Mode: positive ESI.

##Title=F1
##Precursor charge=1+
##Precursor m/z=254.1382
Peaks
[145.1013, 23][C11H13+] [163.0752, 23][C10H11O2+] [173.0965, 12][C12H13O+] [191.1066, 100][C12H15O2+]
[219.1016, 93][C13H15O3+] [254.1388, 45][C13H20NO4+ precursor]
ID: Best structure, with high confidence: Ibuprofen carboxy acid, CC(Cc1ccc(C(C)C(=O)O)cc1)C(=O)O (C13H16O4, [M+NH4]+). Class: Phenylpropanoic acids. Elutes at 3.4 min.
Possible structures for C13H16O4 [M+NH4]+ (probability): Ibuprofen carboxy acid, CC(Cc1ccc(C(C)C(=O)O)cc1)C(=O)O, p=92% | something else, p=8%

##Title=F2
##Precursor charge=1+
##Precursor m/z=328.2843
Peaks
[114.1280, 100][C7H16N+] [128.1434, 27][C8H18N+] [168.1383, 13][C10H18NO+] [200.1645, 29][C11H22NO2+]
[268.1198, 4] [298.1300, 8] [328.2842, 5][C19H38NO3+ precursor]
ID: Ion formula C19H38NO3+; adduct and structure open. Elutes at 4.3 min.

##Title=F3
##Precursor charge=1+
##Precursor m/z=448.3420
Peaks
[83.0860, 5][C6H11+] [84.0815, 4][C5H10N+] [100.0758, 4][C5H10NO+] [161.1327, 9][C12H17+]
[180.1019, 17][C10H14NO2+] [255.2111, 10][C19H27+] [273.2211, 26][C19H29O+] [293.2116, 6][C18H29O3+]
[383.2949, 8][C26H39O2+] [430.3315, 100][C27H44NO3+] [448.3438, 34][C27H46NO4+ precursor]
ID: Ion formula C27H46NO4+; adduct and structure open. Class: Steroids and steroid derivatives. Elutes at 3.7 min.

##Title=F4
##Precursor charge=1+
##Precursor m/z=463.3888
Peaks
[61.9198, 4] [72.0815, 35][C4H10N+] [83.0865, 6][C6H11+] [126.0914, 9][C7H12NO+]
[310.9786, 6] [321.1227, 12] [339.1346, 13] [410.3411, 21][C28H44NO+]
[427.3687, 36][C28H47N2O+] [428.3503, 10] [445.3788, 45][C28H49N2O2+] [463.3892, 100][C28H51N2O3+ precursor]
ID: Ion C28H51N2O3+, likely [M+H]+ of C28H50N2O3; structure open. Class: Steroids and steroid derivatives. Elutes at 3.9 min.

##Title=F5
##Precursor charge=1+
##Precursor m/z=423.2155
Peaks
[81.0339, 9][C5H5O+] [95.0496, 100][C6H7O+] [119.0859, 10][C9H11+] [121.1012, 7][C9H13+]
[133.1011, 8][C10H13+] [137.0596, 10][C8H9O2+] [159.0806, 8][C11H11O+] [267.1389, 9][C18H19O2+]
[309.7181, 8] [319.1705, 9][C22H23O2+] [363.1960, 19][C24H27O3+] [377.2110, 9][C25H29O3+]
[405.2058, 12][C26H29O4+] [423.2191, 41][C26H31O5+ precursor]
ID: Ion formula C26H31O5+; adduct and structure open. Elutes at 3.9 min.

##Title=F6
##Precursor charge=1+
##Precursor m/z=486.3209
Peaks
[54.9415, 5] [56.0017, 5] [121.0903, 5] [168.1012, 6]
[180.1020, 8][C10H14NO2+] [450.2999, 18][C29H40NO3+] [468.3099, 19][C29H42NO4+] [486.3227, 100][C29H44NO5+ precursor]
ID: Ion formula C29H44NO5+; adduct and structure open. Elutes at 3.8 min.
Possible structures for C29H43NO5 [M+H]+ (probability): CC12CCC3C(CCC4(O)CC(O)CCC34C=NC3CCCCC3)C1(O)CCC2C1=CC(=O)OC1, p=40% | CC1CC(=O)C2CC(O)C3C(C)(CC45OC(=O)CC3(C)C4(C)CCC34CC(C)CC(CN35)O4)C2C1, p=16% | something else, p=44%

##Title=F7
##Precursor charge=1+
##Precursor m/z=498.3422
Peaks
[95.0858, 8][C7H11+] [107.0858, 8][C8H11+] [145.1010, 10][C11H13+] [147.1168, 8][C11H15+]
[159.1172, 10][C12H15+] [161.1325, 7][C12H17+] [213.1646, 8][C16H21+] [215.1792, 7][C16H23+]
[227.1808, 7][C17H23+] [255.2092, 6] [383.2947, 32][C26H39O2+] [427.2840, 100][C27H39O4+]
[445.2939, 23][C27H41O5+] [498.3415, 7][C27H48NO7+ precursor]
ID: Ion C27H48NO7+, likely [M+NH4]+ of C27H44O7; structure open. Class: Steroids and steroid derivatives. Elutes at 4.3 min.
Possible structures for C27H44O7 [M+NH4]+ (probability): CC(CCCC(C(=O)O)C(=O)O)C1CCC2C3C(O)CC4CC(O)CCC4(C)C3CC(O)C12C (in silico), p=13% | something else, p=87%

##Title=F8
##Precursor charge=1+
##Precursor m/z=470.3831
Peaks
[81.0709, 9][C6H9+] [107.0862, 11][C8H11+] [109.1018, 12][C8H13+] [145.1023, 17][C11H13+]
[159.1171, 14][C12H15+] [199.1503, 10] [227.1801, 14][C17H23+] [236.2373, 12][C16H30N+]
[309.7163, 12] [345.1816, 23] [363.3053, 20] [381.3152, 100][C27H41O+]
[399.3266, 78][C27H43O2+] [417.3370, 43][C27H45O3+]
ID: Ion C27H52NO5+, likely [M+NH4]+ of C27H48O5; structure open. Class: Steroids and steroid derivatives. Elutes at 4.3 min.
Possible structures for C27H48O5 [M+NH4]+ (probability): 5beta-Bufol, CC(CCCC(C)(O)CO)C1CCC2C3C(O)CC4CC(O)CCC4(C)C3CC(O)C12C, p=14% | 5b-Cholestane-3a,7a,12a,24,25-pentol, CC(CCC(O)C(C)(C)O)C1CCC2C3C(O)CC4CC(O)CCC4(C)C3CC(O)C12C, p=8% | 5b-Cholestane-3a,7a,12a,23R,25-pentol, CC(CC(O)CC(C)(C)O)C1CCC2C3C(O)CC4CC(O)CCC4(C)C3CC(O)C12C, p=5% | 5beta-cholestane-3alpha,7alpha,12alpha,24,26-pentol, CC(CO)C(O)CCC(C)C1CCC2C3C(O)CC4CC(O)CCC4(C)C3CC(O)C12C, p=4% | something else, p=69%

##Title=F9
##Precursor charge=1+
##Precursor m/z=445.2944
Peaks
[81.0708, 24][C6H9+] [95.0864, 24][C7H11+] [107.0863, 22][C8H11+] [109.1019, 20][C8H13+]
[133.1018, 22][C10H13+] [145.1011, 44][C11H13+] [147.1176, 21][C11H15+] [159.1178, 20][C12H15+]
[213.1648, 22][C16H21+] [227.1802, 24][C17H23+] [255.2101, 31][C19H27+] [365.2831, 25][C26H37O+]
[383.2939, 100][C26H39O2+] [427.2852, 97][C27H39O4+]
ID: Ion formula C27H41O5+; adduct and structure open. Class: Steroids and steroid derivatives. May be an in-source fragment of F7. Elutes at 4.3 min.

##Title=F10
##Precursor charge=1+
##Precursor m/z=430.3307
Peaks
[55.0550, 5][C4H7+] [79.0215, 5] [83.0861, 5][C6H11+] [161.1327, 10][C12H17+]
[168.1019, 6][C9H14NO2+] [180.1022, 20][C10H14NO2+] [196.9460, 6] [255.2090, 8]
[273.2215, 25][C19H29O+] [290.2524, 6] [383.2945, 22][C26H39O2+] [384.6951, 7]
[402.6730, 6] [430.3315, 100][C27H44NO3+ precursor]
ID: Ion formula C27H44NO3+; adduct and structure open. May be an in-source fragment. Elutes at 3.8 min.

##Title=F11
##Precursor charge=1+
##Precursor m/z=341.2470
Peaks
[81.0703, 10][C6H9+] [107.0860, 10][C8H11+] [119.0858, 7][C9H11+] [133.1015, 11][C10H13+]
[159.1164, 14][C12H15+] [171.1167, 16][C13H15+] [195.1154, 9] [199.1481, 11][C15H19+]
[213.1286, 8][C15H17O+] [213.1648, 12][C16H21+] [281.2257, 13][C21H29+] [309.7019, 11]
[323.2356, 13] [341.2470, 100][C23H33O2+ precursor]
ID: Ion formula C23H33O2+; adduct and structure open. Class: Steroids and steroid derivatives. Elutes at 4.0 min.

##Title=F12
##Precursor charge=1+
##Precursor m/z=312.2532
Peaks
[69.0705, 5][C5H9+] [95.0860, 15][C7H11+] [112.1124, 100][C7H14N+] [226.1800, 7][C13H24NO2+]
[294.2437, 5][C18H32NO2+] [312.2531, 20][C18H34NO3+ precursor]
ID: Ion formula C18H34NO3+; adduct and structure open. Elutes at 3.6 min.

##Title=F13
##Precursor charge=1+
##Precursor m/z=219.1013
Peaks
[107.0494, 5][C7H7O+] [117.0699, 4][C9H9+] [145.1011, 36][C11H13+] [155.0854, 20][C12H11+]
[163.0752, 56][C10H11O2+] [173.0960, 60][C12H13O+] [191.1065, 33][C12H15O2+] [219.1013, 100][C13H15O3+ precursor]
ID: Ion formula C13H15O3+; adduct and structure open. Class: Phenylpropanoic acids. Elutes at 3.4 min.

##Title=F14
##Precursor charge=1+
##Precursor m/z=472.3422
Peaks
[83.0859, 12][C6H11+] [109.1011, 10][C8H13+] [123.0807, 9][C8H11O+] [126.0911, 10][C7H12NO+]
[135.0804, 38][C9H11O+] [147.0804, 19][C10H11O+] [149.0963, 19][C10H13O+] [161.1321, 36][C12H17+]
[180.1017, 11][C10H14NO2+] [255.2110, 29][C19H27+] [273.2220, 60][C19H29O+] [395.2916, 9]
[412.3211, 100][C27H42NO2+] [443.3145, 19][C28H43O4+]
ID: Ion formula C29H46NO4+; adduct and structure open. Class: Steroids and steroid derivatives. Elutes at 3.7 min.

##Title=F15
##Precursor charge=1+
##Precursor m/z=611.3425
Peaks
[83.0860, 9][C6H11+] [89.0602, 19] [126.0915, 7][C7H12NO+] [133.0860, 10]
[180.1019, 12][C10H14NO2+] [194.0814, 6][C10H12NO3+] [285.1599, 10][C17H21N2O2+] [289.1544, 6][C16H21N2O3+]
[301.1545, 34][C17H21N2O3+] [329.1504, 9][C18H21N2O4+] [343.1650, 36][C19H23N2O4+] [344.1728, 100][C19H24N2O4+•]
[468.2492, 92][C26H34N3O5+] [593.3331, 40][C33H45N4O6+]
ID: Ion C33H47N4O7+, likely [M+H]+ of C33H46N4O7; structure open. Class: Tetrapyrroles and derivatives. Elutes at 3.3 min.

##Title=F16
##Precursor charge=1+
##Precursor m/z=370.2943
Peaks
[60.0451, 100][C2H6NO+] [81.0340, 5][C5H5O+] [81.0704, 5][C6H9+] [84.0810, 4][C5H10N+]
[95.0860, 5][C7H11+] [99.0809, 5][C6H11O+] [100.1124, 4][C6H14N+] [142.1229, 18][C8H16NO+]
[235.1700, 5] [287.1165, 10] [309.7031, 5] [317.2486, 5][C21H33O2+]
[352.2848, 17][C21H38NO3+]
ID: Ion formula C21H40NO4+; adduct and structure open. Elutes at 3.9 min.

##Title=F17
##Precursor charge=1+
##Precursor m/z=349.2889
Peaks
[81.0704, 9][C6H9+] [93.0709, 6][C7H9+] [95.0861, 10][C7H11+] [105.0706, 8][C8H9+]
[119.0854, 8][C9H11+] [135.1169, 9][C10H15+] [145.1020, 6][C11H13+] [147.1176, 7][C11H15+]
[185.1329, 6][C14H17+] [215.1807, 7][C16H23+] [265.1937, 7] [295.1674, 7]
[331.1903, 10] [349.2884, 100][C26H37+ precursor]
ID: Ion formula C26H37+; adduct and structure open. This ion alone may not settle the call. Elutes at 4.2 min.

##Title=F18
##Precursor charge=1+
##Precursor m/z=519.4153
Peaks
[86.0969, 20][C5H12N+] [121.1014, 5][C9H13+] [128.1071, 31][C7H14NO+] [145.1336, 100][C7H17N2O+]
[227.1764, 7][C12H23N2O2+] [321.2564, 9] [339.2679, 9] [483.3271, 6]
[483.3947, 80][C31H51N2O2+] [501.3198, 9] [501.4032, 22]
ID: Ion C31H55N2O4+, likely [M+H]+ of C31H54N2O4; structure open. Class: Steroids and steroid derivatives. Elutes at 4.5 min.
Possible structures for C31H54N2O4 [M+H]+ (probability): CC(=O)NCCCCCNC(=O)CCC(C)C1CCC2C3CCC4CC(O)CCC4(C)C3CC(O)C12C (in silico), p=20% | CC(=O)NCCCCCNC(=O)CCC(C)C1CCC2C3CC(O)C4CC(O)CCC4(C)C3CCC12C (in silico), p=4% | something else, p=76%

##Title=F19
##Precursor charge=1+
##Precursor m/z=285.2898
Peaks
[62.9694, 6] [69.0706, 7][C5H9+] [71.0866, 6][C5H11+] [86.0970, 100][C5H12N+]
[95.0857, 8][C7H11+] [103.1237, 11][C5H15N2+] [103.9756, 6] [194.0383, 6]
[206.2177, 7] [240.2332, 24][C15H30NO+] [268.2643, 28][C17H34NO+] [285.2898, 96][C17H37N2O+ precursor]
ID: Ion C17H37N2O+, likely [M+H]+ of C17H36N2O; structure open. Elutes at 4.3 min.

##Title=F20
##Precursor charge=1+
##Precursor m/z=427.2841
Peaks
[81.0705, 29][C6H9+] [93.0706, 20][C7H9+] [95.0859, 35][C7H11+] [107.0858, 28][C8H11+]
[109.1013, 22][C8H13+] [119.0856, 25][C9H11+] [133.1010, 22][C10H13+] [135.1174, 21][C10H15+]
[145.1008, 33][C11H13+] [159.1164, 44][C12H15+] [213.1642, 22][C16H21+] [227.1792, 26][C17H23+]
[383.2939, 60][C26H39O2+] [427.2840, 100][C27H39O4+ precursor]
ID: Formula only (level 4): ion C27H39O4+; adduct uncertain. Elutes at 4.3 min.

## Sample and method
Species: Homo sapiens
Acquired on: Q Exactive
Study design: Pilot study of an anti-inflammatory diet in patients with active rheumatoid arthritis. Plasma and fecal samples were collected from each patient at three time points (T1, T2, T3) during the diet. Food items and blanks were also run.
Sample metadata: time: visit T2; treatment: anti-inflammatory diet; material: feces; method: C18 reverse phase, ESI positive, Q Exactive; extract: methanol-water (1:1); clinical group: rheumatoid arthritis
Project: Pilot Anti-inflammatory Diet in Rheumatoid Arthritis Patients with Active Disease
